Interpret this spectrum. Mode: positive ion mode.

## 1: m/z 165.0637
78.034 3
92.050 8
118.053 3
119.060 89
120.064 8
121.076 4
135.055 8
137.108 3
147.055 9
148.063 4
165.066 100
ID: Ion C8H9N2O2+, likely [M+H]+ of C8H8N2O2; structure open. tR 1.1 min.

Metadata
Species: Burkholderia
MS platform: impact
Sample metadata: medium: LB; time: 48 h; extract: ethyl acetate
Data set: Burkholderia trimethoprim LB
